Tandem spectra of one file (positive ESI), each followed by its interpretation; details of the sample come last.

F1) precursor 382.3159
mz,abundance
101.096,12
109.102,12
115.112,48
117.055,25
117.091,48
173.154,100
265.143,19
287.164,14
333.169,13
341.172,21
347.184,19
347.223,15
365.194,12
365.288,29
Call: C19H44NO6+; most likely C19H40O6 as [M+NH4]+. No structure assigned. Elutes at 9.6 min.
Peak formulas, by exact mass: m/z 101.096 C6H13O+; m/z 109.102 C8H13+; m/z 115.112 C7H15O+; m/z 117.055 C5H9O3+; m/z 117.091 C6H13O2+; m/z 173.154 C10H21O2+

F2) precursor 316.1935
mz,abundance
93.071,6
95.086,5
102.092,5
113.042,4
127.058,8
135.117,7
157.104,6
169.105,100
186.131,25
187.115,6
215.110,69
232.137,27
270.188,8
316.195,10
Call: C16H30NO3S+; most likely C16H29NO3S as [M+H]+. No structure assigned. Elutes at 9.8 min.
Peak formulas, by exact mass: m/z 93.071 C7H9+; m/z 95.086 C7H11+; m/z 102.092 C5H12NO+; m/z 113.042 C6H9S+; m/z 127.058 C7H11S+; m/z 135.117 C10H15+; m/z 157.104 C9H17S+; m/z 169.105 C10H17S+; m/z 186.131 C10H20NS+; m/z 187.115 C10H19OS+; m/z 215.110 C11H19O2S+; m/z 232.137 C11H22NO2S+ (loss of C5H8O); m/z 270.188 C15H28NOS+ (loss of CH2O2); m/z 316.195 C16H30NO3S+ precursor

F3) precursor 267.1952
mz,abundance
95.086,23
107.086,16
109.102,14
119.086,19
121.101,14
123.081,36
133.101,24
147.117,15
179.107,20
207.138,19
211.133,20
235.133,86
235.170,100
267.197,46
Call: Composition C16H27O3+; not identified further. Elutes at 9.9 min.
Peak formulas, by exact mass: m/z 95.086 C7H11+; m/z 107.086 C8H11+; m/z 109.102 C8H13+; m/z 119.086 C9H11+; m/z 121.101 C9H13+; m/z 123.081 C8H11O+; m/z 147.117 C11H15+; m/z 179.107 C11H15O2+ (loss of C5H12O); m/z 207.138 C13H19O2+ (loss of C3H8O); m/z 211.133 C12H19O3+ (loss of C4H8); m/z 235.170 C15H23O2+ (loss of CH4O); m/z 267.197 C16H27O3+ precursor

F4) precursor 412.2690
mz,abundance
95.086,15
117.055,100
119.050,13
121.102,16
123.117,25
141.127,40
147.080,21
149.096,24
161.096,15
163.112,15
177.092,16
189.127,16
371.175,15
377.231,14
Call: C22H38NO6+; most likely C22H34O6 as [M+NH4]+. No structure assigned. Elutes at 10.2 min.
Peak formulas, by exact mass: m/z 95.086 C7H11+; m/z 117.055 C5H9O3+; m/z 119.050 C8H7O+; m/z 121.102 C9H13+; m/z 123.117 C9H15+; m/z 141.127 C9H17O+; m/z 147.080 C10H11O+; m/z 149.096 C10H13O+; m/z 161.096 C11H13O+; m/z 163.112 C11H15O+; m/z 177.092 C11H13O2+; m/z 189.127 C13H17O+

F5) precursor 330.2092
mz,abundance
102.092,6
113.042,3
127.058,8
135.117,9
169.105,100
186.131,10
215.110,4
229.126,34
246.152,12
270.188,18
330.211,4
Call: C17H32NO3S+; most likely C17H31NO3S as [M+H]+. No structure assigned. Likely class: Carboxylic acids and derivatives. Elutes at 10.4 min.
Peak formulas, by exact mass: m/z 102.092 C5H12NO+; m/z 127.058 C7H11S+; m/z 135.117 C10H15+; m/z 169.105 C10H17S+; m/z 186.131 C10H20NS+; m/z 229.126 C12H21O2S+; m/z 246.152 C12H24NO2S+ (loss of C5H8O); m/z 270.188 C15H28NOS+ (loss of C2H4O2); m/z 330.211 C17H32NO3S+ precursor

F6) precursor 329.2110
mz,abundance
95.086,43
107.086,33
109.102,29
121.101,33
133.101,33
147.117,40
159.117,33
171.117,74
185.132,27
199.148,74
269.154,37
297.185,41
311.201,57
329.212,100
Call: Composition C21H29O3+; not identified further. Elutes at 10.4 min.
Peak formulas, by exact mass: m/z 95.086 C7H11+; m/z 107.086 C8H11+; m/z 109.102 C8H13+; m/z 121.101 C9H13+; m/z 147.117 C11H15+; m/z 159.117 C12H15+; m/z 171.117 C13H15+; m/z 185.132 C14H17+; m/z 199.148 C15H19+; m/z 269.154 C18H21O2+ (loss of C3H8O); m/z 297.185 C20H25O2+ (loss of CH4O); m/z 311.201 C21H27O2+ (loss of H2O); m/z 329.212 C21H29O3+ precursor

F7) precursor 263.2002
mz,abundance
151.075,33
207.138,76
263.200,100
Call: Composition C17H27O2+; not identified further. Elutes at 10.6 min.
Peak formulas, by exact mass: m/z 151.075 C9H11O2+; m/z 207.138 C13H19O2+ (loss of C4H8); m/z 263.200 C17H27O2+ precursor

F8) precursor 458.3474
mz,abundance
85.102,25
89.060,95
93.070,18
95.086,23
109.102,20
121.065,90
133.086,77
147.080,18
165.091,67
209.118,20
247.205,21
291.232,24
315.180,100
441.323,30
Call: Composition C25H48NO6+; not identified further. Elutes at 10.6 min.
Peak formulas, by exact mass: m/z 85.102 C6H13+; m/z 93.070 C7H9+; m/z 95.086 C7H11+; m/z 109.102 C8H13+; m/z 121.065 C8H9O+; m/z 147.080 C10H11O+; m/z 165.091 C10H13O2+; m/z 209.118 C12H17O3+; m/z 247.205 C17H27O+; m/z 315.180 C16H27O6+; m/z 441.323 C25H45O6+ (loss of NH3)

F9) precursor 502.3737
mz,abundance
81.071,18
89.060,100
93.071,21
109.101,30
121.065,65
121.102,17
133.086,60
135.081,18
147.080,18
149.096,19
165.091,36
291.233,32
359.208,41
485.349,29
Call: Composition C27H52NO7+; not identified further. Elutes at 10.6 min.
Peak formulas, by exact mass: m/z 81.071 C6H9+; m/z 93.071 C7H9+; m/z 109.101 C8H13+; m/z 121.065 C8H9O+; m/z 121.102 C9H13+; m/z 135.081 C9H11O+; m/z 147.080 C10H11O+; m/z 149.096 C10H13O+; m/z 165.091 C10H13O2+; m/z 359.208 C18H31O7+; m/z 485.349 C27H49O7+ (loss of NH3)

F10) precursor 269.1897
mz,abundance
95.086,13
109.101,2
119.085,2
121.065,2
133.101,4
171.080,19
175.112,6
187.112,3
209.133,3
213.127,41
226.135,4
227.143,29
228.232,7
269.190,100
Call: Composition C19H25O+; not identified further. Elutes at 10.7 min.
Peak formulas, by exact mass: m/z 95.086 C7H11+; m/z 109.101 C8H13+; m/z 119.085 C9H11+; m/z 121.065 C8H9O+; m/z 171.080 C12H11O+ (loss of C7H14); m/z 175.112 C12H15O+ (loss of C7H10); m/z 187.112 C13H15O+ (loss of C6H10); m/z 209.133 C16H17+ (loss of C3H8O); m/z 213.127 C15H17O+ (loss of C4H8); m/z 227.143 C16H19O+ (loss of C3H6); m/z 269.190 C19H25O+ precursor

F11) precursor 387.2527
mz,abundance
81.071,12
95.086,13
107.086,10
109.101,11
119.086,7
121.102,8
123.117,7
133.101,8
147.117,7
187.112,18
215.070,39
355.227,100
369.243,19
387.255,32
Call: Composition C24H35O4+; not identified further. Elutes at 10.8 min.
Peak formulas, by exact mass: m/z 81.071 C6H9+; m/z 95.086 C7H11+; m/z 107.086 C8H11+; m/z 109.101 C8H13+; m/z 119.086 C9H11+; m/z 121.102 C9H13+; m/z 123.117 C9H15+; m/z 147.117 C11H15+; m/z 187.112 C13H15O+; m/z 215.070 C13H11O3+; m/z 355.227 C23H31O3+ (loss of CH4O); m/z 369.243 C24H33O3+ (loss of H2O); m/z 387.255 C24H35O4+ precursor

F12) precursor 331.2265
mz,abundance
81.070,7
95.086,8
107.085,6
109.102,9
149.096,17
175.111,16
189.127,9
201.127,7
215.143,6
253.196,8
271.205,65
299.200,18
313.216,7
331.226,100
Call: Composition C21H31O3+; not identified further. Elutes at 10.8 min.
Peak formulas, by exact mass: m/z 81.070 C6H9+; m/z 95.086 C7H11+; m/z 107.085 C8H11+; m/z 109.102 C8H13+; m/z 149.096 C10H13O+; m/z 175.111 C12H15O+; m/z 189.127 C13H17O+; m/z 253.196 C19H25+ (loss of C2H6O3); m/z 271.205 C19H27O+ (loss of C2H4O2); m/z 313.216 C21H29O2+ (loss of H2O); m/z 331.226 C21H31O3+ precursor

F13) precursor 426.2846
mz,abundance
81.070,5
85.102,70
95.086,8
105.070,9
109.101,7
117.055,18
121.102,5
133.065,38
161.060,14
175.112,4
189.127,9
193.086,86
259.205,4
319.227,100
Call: C23H40NO6+; most likely C23H36O6 as [M+NH4]+. No structure assigned. Elutes at 10.9 min.
Peak formulas, by exact mass: m/z 81.070 C6H9+; m/z 85.102 C6H13+; m/z 95.086 C7H11+; m/z 105.070 C8H9+; m/z 109.101 C8H13+; m/z 117.055 C5H9O3+; m/z 121.102 C9H13+; m/z 133.065 C9H9O+; m/z 161.060 C10H9O2+; m/z 189.127 C13H17O+; m/z 193.086 C11H13O3+; m/z 319.227 C20H31O3+

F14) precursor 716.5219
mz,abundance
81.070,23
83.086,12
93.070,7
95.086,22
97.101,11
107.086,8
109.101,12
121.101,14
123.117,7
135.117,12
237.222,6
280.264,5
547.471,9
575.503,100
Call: Lipid: PE 34:2 (C39H74NO8P, [M+H]+). Sum composition; the individual chains are not resolved. Elutes at 10.9 min.
Peak formulas, by exact mass: m/z 81.070 C6H9+; m/z 83.086 C6H11+; m/z 93.070 C7H9+; m/z 95.086 C7H11+; m/z 97.101 C7H13+; m/z 107.086 C8H11+; m/z 109.101 C8H13+; m/z 121.101 C9H13+; m/z 123.117 C9H15+; m/z 135.117 C10H15+; m/z 237.222 C16H29O+; m/z 280.264 C18H34NO+; m/z 575.503 C37H67O4+

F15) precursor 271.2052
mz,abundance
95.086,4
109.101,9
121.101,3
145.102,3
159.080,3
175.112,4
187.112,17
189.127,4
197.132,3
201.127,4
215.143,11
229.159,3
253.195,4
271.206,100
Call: Composition C19H27O+; not identified further. Elutes at 10.9 min.
Peak formulas, by exact mass: m/z 95.086 C7H11+; m/z 109.101 C8H13+; m/z 121.101 C9H13+; m/z 145.102 C11H13+; m/z 159.080 C11H11O+; m/z 175.112 C12H15O+ (loss of C7H12); m/z 187.112 C13H15O+ (loss of C6H12); m/z 189.127 C13H17O+ (loss of C6H10); m/z 197.132 C15H17+ (loss of C4H10O); m/z 201.127 C14H17O+ (loss of C5H10); m/z 215.143 C15H19O+ (loss of C4H8); m/z 229.159 C16H21O+ (loss of C3H6); m/z 271.206 C19H27O+ precursor

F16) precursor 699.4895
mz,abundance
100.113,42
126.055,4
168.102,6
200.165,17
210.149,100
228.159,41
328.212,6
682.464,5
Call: [M+NH4]+, C36H63N3O9, CCC(C)C1C(=O)OC(C(C)C)C(=O)N(C)C(C(C)CC)C(=O)OC(C(C)C)C(=O)N(C)C(C(C)CC)C(=O)OC(C(C)C)C(=O)N1C, Enniatin A [level 2] No standard was run, so an isomer is possible. Elutes at 10.9 min.
Peak formulas, by exact mass: m/z 100.113 C6H14N+; m/z 200.165 C11H22NO2+; m/z 210.149 C12H20NO2+; m/z 228.159 C12H22NO3+; m/z 328.212 C17H30NO5+; m/z 682.464 C36H64N3O9+ (loss of NH3)

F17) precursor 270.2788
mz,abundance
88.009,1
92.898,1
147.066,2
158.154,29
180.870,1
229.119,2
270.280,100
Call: Composition C17H36NO+; not identified further. Elutes at 11.1 min.
Chance of each structure for C17H35NO [M+H]+: N-octylnonanamide, CCCCCCCCNC(=O)CCCCCCCC, p=0.21; something else, p=0.79
Peak formulas, by exact mass: m/z 158.154 C9H20NO+; m/z 270.280 C17H36NO+ precursor

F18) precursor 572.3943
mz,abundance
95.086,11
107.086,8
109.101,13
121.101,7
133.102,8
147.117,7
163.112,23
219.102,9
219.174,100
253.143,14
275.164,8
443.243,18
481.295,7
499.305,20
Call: Composition C34H54NO6+; not identified further. Elutes at 11.2 min.
Peak formulas, by exact mass: m/z 95.086 C7H11+; m/z 107.086 C8H11+; m/z 109.101 C8H13+; m/z 121.101 C9H13+; m/z 147.117 C11H15+; m/z 163.112 C11H15O+; m/z 219.102 C13H15O3+; m/z 219.174 C15H23O+; m/z 253.143 C14H21O4+; m/z 275.164 C17H23O3+; m/z 443.243 C26H35O6+; m/z 499.305 C30H43O6+ (loss of C4H11N)

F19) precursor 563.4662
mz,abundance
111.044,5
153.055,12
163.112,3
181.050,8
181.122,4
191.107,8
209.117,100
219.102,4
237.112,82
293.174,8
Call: Composition C35H63O5+; not identified further. Elutes at 11.3 min.
Peak formulas, by exact mass: m/z 111.044 C6H7O2+; m/z 153.055 C8H9O3+; m/z 181.050 C9H9O4+; m/z 191.107 C12H15O2+; m/z 209.117 C12H17O3+; m/z 237.112 C13H17O4+; m/z 293.174 C17H25O4+

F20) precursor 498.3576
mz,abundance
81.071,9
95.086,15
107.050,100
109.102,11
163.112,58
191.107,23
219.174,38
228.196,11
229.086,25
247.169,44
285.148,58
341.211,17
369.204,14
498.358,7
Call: Composition C31H48NO4+; not identified further. Elutes at 11.4 min.
Peak formulas, by exact mass: m/z 81.071 C6H9+; m/z 95.086 C7H11+; m/z 107.050 C7H7O+; m/z 109.102 C8H13+; m/z 163.112 C11H15O+; m/z 191.107 C12H15O2+; m/z 219.174 C15H23O+; m/z 228.196 C13H26NO2+; m/z 229.086 C14H13O3+; m/z 247.169 C16H23O2+; m/z 285.148 C18H21O3+; m/z 341.211 C22H29O3+; m/z 498.358 C31H48NO4+ precursor

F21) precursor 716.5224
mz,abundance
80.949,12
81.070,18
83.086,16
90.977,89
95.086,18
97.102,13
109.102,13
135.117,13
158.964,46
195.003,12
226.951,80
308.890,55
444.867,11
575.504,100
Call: [M+H]+ of PE 34:2, C39H74NO8P (rule-based lipid annotation). Sum composition; the individual chains are not resolved. Elutes at 13.1 min.
Peak formulas, by exact mass: m/z 81.070 C6H9+; m/z 83.086 C6H11+; m/z 95.086 C7H11+; m/z 97.102 C7H13+; m/z 109.102 C8H13+; m/z 135.117 C10H15+; m/z 575.504 C37H67O4+

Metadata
Source given for the study: environmental samples
MS platform: Q Exactive
Preparation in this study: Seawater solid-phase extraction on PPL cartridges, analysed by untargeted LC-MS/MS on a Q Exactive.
Extract: PPL solid-phase extraction
Material: coastal sea water DOM
Project: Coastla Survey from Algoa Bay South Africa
